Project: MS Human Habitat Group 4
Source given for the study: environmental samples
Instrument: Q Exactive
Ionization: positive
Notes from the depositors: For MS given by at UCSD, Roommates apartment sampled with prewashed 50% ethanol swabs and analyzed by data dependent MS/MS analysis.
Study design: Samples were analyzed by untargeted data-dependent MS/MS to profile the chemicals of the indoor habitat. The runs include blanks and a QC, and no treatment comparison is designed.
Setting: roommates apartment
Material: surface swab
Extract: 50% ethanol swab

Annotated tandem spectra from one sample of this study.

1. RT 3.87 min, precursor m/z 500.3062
- S (> 40 %): 85.029 [C4H5O2+] 145.049 [C6H9O4+]
- M (10–40 %): 97.029 [C5H5O2+] 127.039 [C6H7O3+] 163.060 [C6H11O5+]
- W (≤ 10 %): 86.032 91.039 [C3H7O3+] 99.044 [C5H7O2+] 109.029 [C6H5O2+] 117.091 [C6H13O2+] 146.053 447.346
Interpretation: C22H46NO11+; most likely C22H42O11 as [M+NH4]+. No structure assigned. Confidence 0.99.
Chance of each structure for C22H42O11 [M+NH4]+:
- decyl beta-maltopyranoside, CCCCCCCCCCOC1OC(CO)C(OC2OC(CO)C(O)C(O)C2O)C(O)C1O, p=10%
- CCCCCCCCCCOC1OC(CO)C(O)C(O)C1OC1OC(CO)C(O)C(O)C1O, p=7%
- other, p=83%

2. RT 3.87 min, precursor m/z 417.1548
- S (> 40 %): 167.070 [C9H11O3+] 181.049 [C9H9O4+]
- M (10–40 %): 99.044 [C5H7O2+] 125.096 [C8H13O+] 168.073 173.060 [C11H9O2+] 191.070 [C11H11O3+] 233.080 [C13H13O4+] 387.143 [C21H23O7+ (CH2O lost)] 417.161
- W (≤ 10 %): 81.070 [C6H9+] 83.050 [C5H7O+] 83.086 [C6H11+] 85.066 93.071 95.050 [C6H7O+] 95.086 [C7H11+] 107.049 [C7H7O+] 107.087 109.065 [C7H9O+] 109.101 [C8H13+] 111.081 [C7H11O+] 123.080 [C8H11O+] 131.049 [C9H7O+] 149.096 [C10H13O+] 163.075 [C10H11O2+] 165.091 [C10H13O2+] 182.053 189.114 205.086 [C12H13O3+] 213.112 [C11H17O4+] 227.128 [C12H19O4+] 235.096 [C13H15O4+] 330.110 383.205 401.218
Interpretation: Composition C22H25O8+; not identified further. Class: Furanoid lignans. Confidence 1.00.

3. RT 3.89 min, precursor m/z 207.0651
- S (> 40 %): 207.065 [C11H11O4+ (precursor)]
- M (10–40 %): 91.055 [C7H7+] 106.042 [C7H6O+•] 119.049 [C8H7O+ (C3H4O3 lost)] 121.065 [C8H9O+ (C3H2O3 lost)] 147.044 [C9H7O2+ (C2H4O2 lost)] 149.060 [C9H9O2+ (C2H2O2 lost)] 151.075 [C9H11O2+ (C2O2 lost)] 164.047 [C9H8O3+•] 177.054 [C10H9O3+ (CH2O lost)] 179.070 [C10H11O3+ (CO lost)] 192.041 [C10H8O4+•]
- W (≤ 10 %): 84.960 93.034 [C6H5O+] 93.070 [C7H9+] 95.049 [C6H7O+] 99.044 [C5H7O2+] 103.055 [C8H7+] 107.086 [C8H11+ (C3O4 lost)] 109.065 [C7H9O+ (C4H2O3 lost)] 123.044 [C7H7O2+ (C4H4O2 lost)] 123.080 [C8H11O+ (C3O3 lost)] 125.060 [C7H9O2+ (C4H2O2 lost)] 133.065 [C9H9O+ (C2H2O3 lost)] 133.101 136.052 [C8H8O2+•] 137.060 [C8H9O2+ (C3H2O2 lost)] 146.036 148.048 149.023 [C8H5O3+ (C3H6O lost)] 149.096 153.091 165.050 174.031 [C10H6O3+•] 180.073 181.086
Interpretation: Composition C11H11O4+; not identified further. Confidence 1.00.
Chance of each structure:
- 4-(hydroxymethyl)-5,7-dimethoxy-3H-2-benzofuran-1-one, COc1cc(OC)c2c(c1CO)COC2=O as [M+H-H2O]+, p=7%
- 5,7-dimethoxy-1-benzofuran-2-carbaldehyde, COc1cc(OC)c2oc(C=O)cc2c1 as [M+H]+, p=4%
- other, p=89%

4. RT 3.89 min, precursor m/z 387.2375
- S (> 40 %): 97.102 [C7H13+] 125.096 [C8H13O+] 189.112 [C9H17O4+] 387.237 [C20H35O7+ (precursor)]
- M (10–40 %): 79.055 [C6H7+] 81.070 [C6H9+] 83.086 [C6H11+] 95.086 [C7H11+] 107.086 [C8H11+] 135.080 [C9H11O+] 137.060 [C8H9O2+] 143.107 [C8H15O2+] 153.091 [C9H13O2+] 167.070 [C9H11O3+] 171.102 [C9H15O3+] 227.127 [C12H19O4+] 284.258 337.105 368.242
- W (≤ 10 %): 83.050 [C5H7O+] 93.070 [C7H9+] 95.050 [C6H7O+] 99.045 109.102 [C8H13+] 111.082 119.086 [C9H11+] 123.080 [C8H11O+] 126.099 165.091 [C10H13O2+] 181.050 [C9H9O4+] 190.118 191.071 [C11H11O3+] 199.135 233.118 305.080 369.240
Interpretation: Composition C20H35O7+; not identified further. Confidence 0.97.

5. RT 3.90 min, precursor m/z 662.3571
- S (> 40 %): 85.029 [C4H5O2+] 127.039 [C6H7O3+] 145.049 [C6H9O4+]
- M (10–40 %): 97.029 [C5H5O2+] 163.060 [C6H11O5+] 325.112 [C12H21O10+]
- W (≤ 10 %): 79.055 81.034 [C5H5O+] 83.050 86.032 87.045 [C4H7O2+] 89.060 [C4H9O2+] 91.039 [C3H7O3+] 93.071 95.051 99.046 109.029 [C6H5O2+] 109.066 123.082 133.086 [C6H13O3+] 146.053 447.348
Interpretation: C28H56NO16+; most likely C28H52O16 as [M+NH4]+. No structure assigned. Confidence 0.90.

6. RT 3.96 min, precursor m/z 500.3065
- S (> 40 %): 85.029 [C4H5O2+] 145.049 [C6H9O4+]
- M (10–40 %): 97.029 [C5H5O2+] 127.039 [C6H7O3+] 163.060 [C6H11O5+]
- W (≤ 10 %): 86.032 91.039 [C3H7O3+] 99.044 [C5H7O2+] 109.029 [C6H5O2+] 117.091 [C6H13O2+] 146.053 175.133 447.346
Interpretation: C22H46NO11+; most likely C22H42O11 as [M+NH4]+. No structure assigned. Confidence 0.96.

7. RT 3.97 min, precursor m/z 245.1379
- S (> 40 %): 97.102 [C7H13+] 125.096 [C8H13O+] 189.112 [C9H17O4+ (C3H4O lost)] 245.138 [C12H21O5+ (precursor)]
- M (10–40 %): 83.086 [C6H11+] 107.086 [C8H11+] 124.087 153.091 [C9H13O2+ (C3H8O3 lost)] 171.101 [C9H15O3+ (C3H6O2 lost)] 183.174 190.115 227.127 [C12H19O4+ (H2O lost)]
- W (≤ 10 %): 79.055 [C6H7+] 81.070 [C6H9+] 83.050 93.071 95.087 98.105 109.101 [C8H13+] 111.082 126.099 135.080 [C9H11O+] 143.108 184.180 226.180
Interpretation: Composition C12H21O5+; not identified further. Confidence 0.99.

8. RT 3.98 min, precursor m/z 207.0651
- S (> 40 %): 207.065 [C11H11O4+ (precursor)]
- M (10–40 %): 91.055 [C7H7+] 106.042 [C7H6O+•] 119.049 [C8H7O+ (C3H4O3 lost)] 121.065 [C8H9O+ (C3H2O3 lost)] 147.044 [C9H7O2+ (C2H4O2 lost)] 149.060 [C9H9O2+ (C2H2O2 lost)] 151.075 [C9H11O2+ (C2O2 lost)] 164.047 [C9H8O3+•] 177.054 [C10H9O3+ (CH2O lost)] 179.070 [C10H11O3+ (CO lost)] 192.041 [C10H8O4+•]
- W (≤ 10 %): 84.960 93.034 [C6H5O+] 93.070 [C7H9+] 95.050 [C6H7O+] 99.044 [C5H7O2+] 103.055 [C8H7+] 105.070 [C8H9+] 107.086 [C8H11+ (C3O4 lost)] 123.044 [C7H7O2+ (C4H4O2 lost)] 123.080 [C8H11O+ (C3O3 lost)] 125.060 [C7H9O2+ (C4H2O2 lost)] 133.065 [C9H9O+ (C2H2O3 lost)] 134.036 136.052 [C8H8O2+•] 137.060 [C8H9O2+ (C3H2O2 lost)] 143.997 148.050 149.023 [C8H5O3+ (C3H6O lost)] 149.096 153.091 165.054 174.031 [C10H6O3+•] 180.073 181.086
Interpretation: Composition C11H11O4+; not identified further. Confidence 1.00.
Chance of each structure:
- 4-(hydroxymethyl)-5,7-dimethoxy-3H-2-benzofuran-1-one, COc1cc(OC)c2c(c1CO)COC2=O as [M+H-H2O]+, p=7%
- 5,7-dimethoxy-1-benzofuran-2-carbaldehyde, COc1cc(OC)c2oc(C=O)cc2c1 as [M+H]+, p=4%
- other, p=89%

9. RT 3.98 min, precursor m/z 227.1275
- S (> 40 %): 125.096 [C8H13O+] 227.127 [C12H19O4+ (precursor)]
- M (10–40 %): 81.070 [C6H9+] 83.086 [C6H11+] 95.086 [C7H11+] 97.102 [C7H13+] 107.086 [C8H11+] 109.101 [C8H13+] 167.070 [C9H11O3+ (C3H8O lost)] 189.112 [C9H17O4+ (C3H2 lost)]
- W (≤ 10 %): 79.055 [C6H7+] 85.065 [C5H9O+] 93.070 [C7H9+] 97.065 [C6H9O+] 98.105 99.045 99.081 [C6H11O+] 111.081 [C7H11O+] 119.086 [C9H11+] 121.101 [C9H13+] 123.080 [C8H11O+] 126.099 127.113 133.101 [C10H13+ (C2H6O4 lost)] 135.082 135.117 [C10H15+ (C2H4O4 lost)] 151.114 153.091 [C9H13O2+ (C3H6O2 lost)] 171.102 [C9H15O3+ (C3H4O lost)] 173.135 175.148 177.054 183.175 191.143 209.117 [C12H17O3+ (H2O lost)] 209.153
Interpretation: Composition C12H19O4+; not identified further. Possibly formed in the source. Confidence 0.99.

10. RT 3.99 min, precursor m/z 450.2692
- S (> 40 %): 125.096 [C8H13O+] 189.112 [C9H17O4+] 227.127 [C12H19O4+] 245.138 [C12H21O5+]
- M (10–40 %): 97.101 [C7H13+] 171.101 [C9H15O3+] 228.131 246.141 397.221 [C21H33O7+ (2 H2O + NH3 lost)] 415.232 [C21H35O8+ (H2O + NH3 lost)] 416.235
- W (≤ 10 %): 83.086 [C6H11+] 107.086 [C8H11+] 126.099 135.080 [C9H11O+] 143.107 153.091 [C9H13O2+] 190.115 398.225
Interpretation: Best ion formula, uncertain: C21H40NO9+.

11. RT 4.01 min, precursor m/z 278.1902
- S (> 40 %): 278.190 [C20H24N+ (precursor)]
- M (10–40 %): 91.055 [C7H7+] 105.070 [C8H9+] 117.070 [C9H9+] 149.023 191.085 [C15H11+ (C5H13N lost)] 233.132 [C18H17+ (C2H7N lost)]
- W (≤ 10 %): 81.070 [C6H9+] 84.081 [C5H10N+] 85.066 93.070 [C7H9+] 95.086 [C7H11+] 99.045 107.086 [C8H11+] 109.065 109.103 111.081 119.086 [C9H11+] 121.101 [C9H13+] 123.080 125.096 131.051 133.103 135.080 135.118 149.134 151.111 155.085 [C12H11+] 159.119 165.072 178.080 205.104 218.112 234.135 261.148 261.184
Interpretation: Composition C20H24N+; not identified further. Class: Dibenzocycloheptenes. Confidence 1.00.

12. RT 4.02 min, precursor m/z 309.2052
- S (> 40 %): 81.070 [C6H9+] 93.070 [C7H9+] 95.087 99.044 [C5H7O2+] 99.081 [C6H11O+] 107.086 [C8H11+] 123.080 [C8H11O+] 125.096 [C8H13O+] 291.200
- M (10–40 %): 85.065 [C5H9O+] 97.065 [C6H9O+] 105.071 109.065 [C7H9O+] 109.103 111.081 [C7H11O+] 119.087 121.101 [C9H13+] 125.060 [C7H9O2+] 127.112 [C8H15O+] 133.101 [C10H13+] 135.082 137.096 [C9H13O+] 145.103 147.118 149.059 [C9H9O2+] 149.098 151.114 155.106 [C9H15O2+] 163.114 165.091 [C10H13O2+] 165.127 [C11H17O+] 175.075 273.189 275.204 293.179 293.215
Interpretation: Composition C18H29O4+; not identified further. Confidence 1.00.

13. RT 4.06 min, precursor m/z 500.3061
- S (> 40 %): 85.029 [C4H5O2+] 145.049 [C6H9O4+]
- M (10–40 %): 97.029 [C5H5O2+] 127.039 [C6H7O3+] 163.060 [C6H11O5+]
- W (≤ 10 %): 86.032 91.039 [C3H7O3+] 99.044 [C5H7O2+] 109.029 [C6H5O2+] 146.053
Interpretation: C22H46NO11+; most likely C22H42O11 as [M+NH4]+. No structure assigned. Confidence 0.99.
Chance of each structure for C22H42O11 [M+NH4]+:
- decyl beta-maltopyranoside, CCCCCCCCCCOC1OC(CO)C(OC2OC(CO)C(O)C(O)C2O)C(O)C1O, p=10%
- CCCCCCCCCCOC1OC(CO)C(O)C(O)C1OC1OC(CO)C(O)C(O)C1O, p=7%
- other, p=83%

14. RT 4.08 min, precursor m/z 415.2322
- S (> 40 %): 97.102 [C7H13+] 125.096 [C8H13O+] 189.112 [C9H17O4+] 227.127 [C12H19O4+] 415.232 [C21H35O8+ (precursor)]
- M (10–40 %): 83.086 [C6H11+] 107.086 [C8H11+] 126.099 167.070 [C9H11O3+] 171.101 [C9H15O3+] 397.222 [C21H33O7+ (H2O lost)]
- W (≤ 10 %): 79.055 [C6H7+] 81.070 [C6H9+] 83.050 93.070 [C7H9+] 98.105 99.044 [C5H7O2+] 109.101 111.081 [C7H11O+] 135.080 [C9H11O+] 143.107 [C8H15O2+] 153.091 [C9H13O2+] 181.049 [C9H9O4+] 190.115 191.070 213.112 228.131 245.138 382.223 398.225
Interpretation: Composition C21H35O8+; not identified further. Confidence 0.94.

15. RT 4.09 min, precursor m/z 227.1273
- S (> 40 %): 95.086 [C7H11+] 97.102 [C7H13+] 109.101 [C8H13+] 125.096 [C8H13O+] 227.127 [C12H19O4+ (precursor)]
- M (10–40 %): 79.055 [C6H7+] 81.070 [C6H9+] 83.086 [C6H11+] 93.070 [C7H9+] 107.086 [C8H11+] 111.081 [C7H11O+] 119.086 [C9H11+] 121.101 [C9H13+] 123.081 [C8H11O+] 133.101 [C10H13+ (C2H6O4 lost)] 147.117 [C11H15+ (CH4O4 lost)] 151.111 [C10H15O+ (C2H4O3 lost)] 167.070 [C9H11O3+ (C3H8O lost)] 175.148 189.112 [C9H17O4+ (C3H2 lost)] 193.122 193.159 209.153 211.136
- W (≤ 10 %): 81.034 [C5H5O+] 85.065 [C5H9O+] 97.065 [C6H9O+] 99.044 [C5H7O2+] 99.081 [C6H11O+] 105.070 [C8H9+] 123.117 [C9H15+] 127.112 [C8H15O+] 135.082 149.132 [C11H17+ (CH2O4 lost)] 173.135 212.065
Interpretation: Composition C12H19O4+; not identified further. Possibly formed in the source. Confidence 0.99.

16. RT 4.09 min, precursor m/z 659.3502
- S (> 40 %): 85.029 [C4H5O2+] 145.049 [C6H9O4+]
- M (10–40 %): 97.029 [C5H5O2+] 127.039 [C6H7O3+] 163.060 [C6H11O5+]
- W (≤ 10 %): 81.034 [C5H5O+] 83.050 86.033 87.045 89.060 [C4H9O2+] 91.039 [C3H7O3+] 93.071 95.087 99.044 [C5H7O2+] 107.087 109.029 [C6H5O2+] 125.096 [C8H13O+] 133.087 146.053 149.098 181.051 209.084 325.117 447.355
Interpretation: C29H55O16+; most likely C29H54O16 as [M+H]+. No structure assigned. Confidence 0.98.

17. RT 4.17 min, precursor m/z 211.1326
- S (> 40 %): 81.034 [C5H5O+] 83.086 [C6H11+] 93.070 [C7H9+] 95.049 [C6H7O+] 133.101 [C10H13+ (C2H6O3 lost)] 149.060 [C9H9O2+ (C3H10O lost)] 175.112 [C12H15O+ (2 H2O lost)] 193.122 [C12H17O2+ (H2O lost)] 211.132 [C12H19O3+ (precursor)]
- M (10–40 %): 79.055 [C6H7+] 81.070 [C6H9+] 83.050 [C5H7O+] 85.065 [C5H9O+] 91.055 [C7H7+] 95.086 [C7H11+] 97.065 [C6H9O+] 97.103 99.044 [C5H7O2+] 105.034 [C7H5O+] 105.070 [C8H9+] 107.086 [C8H11+] 109.066 109.101 [C8H13+] 111.044 [C6H7O2+] 111.081 [C7H11O+] 113.060 [C6H9O2+ (C6H10O lost)] 119.086 [C9H11+ (C3H8O3 lost)] 121.101 [C9H13+ (C3H6O3 lost)] 131.086 [C10H11+ (C2H8O3 lost)] 135.080 [C9H11O+ (C3H8O2 lost)] 135.117 [C10H15+ (C2H4O3 lost)] 147.117 [C11H15+ (CH2O2 + H2O lost)] 149.096 [C10H13O+ (C2H6O2 lost)] 153.091 [C9H13O2+ (C3H6O lost)] 157.101 [C12H13+ (3 H2O lost)] 194.125
Interpretation: Composition C12H19O3+; not identified further. Confidence 1.00.

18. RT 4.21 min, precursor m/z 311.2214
- S (> 40 %): 95.086 [C7H11+] 99.081 [C6H11O+] 109.101 [C8H13+] 275.200 [C18H27O2+ (2 H2O lost)] 293.210 [C18H29O3+ (H2O lost)]
- M (10–40 %): 79.055 [C6H7+] 81.070 [C6H9+] 83.086 [C6H11+] 93.070 [C7H9+] 95.050 [C6H7O+] 97.101 [C7H13+] 99.044 [C5H7O2+] 105.071 107.086 [C8H11+] 111.081 [C7H11O+] 119.086 [C9H11+] 121.101 [C9H13+] 123.081 [C8H11O+] 125.096 [C8H13O+] 127.112 [C8H15O+] 133.101 [C10H13+] 135.117 [C10H15+] 137.096 [C9H13O+] 139.112 [C9H15O+] 141.091 [C8H13O2+] 147.117 [C11H15+] 149.096 [C10H13O+] 151.112 [C10H15O+] 155.106 [C9H15O2+] 159.119 163.112 [C11H15O+] 166.956 177.127 [C12H17O+] 179.106 [C11H15O2+] 257.189 [C18H25O+ (3 H2O lost)] 294.214
Interpretation: Composition C18H31O4+; not identified further. Confidence 1.00.
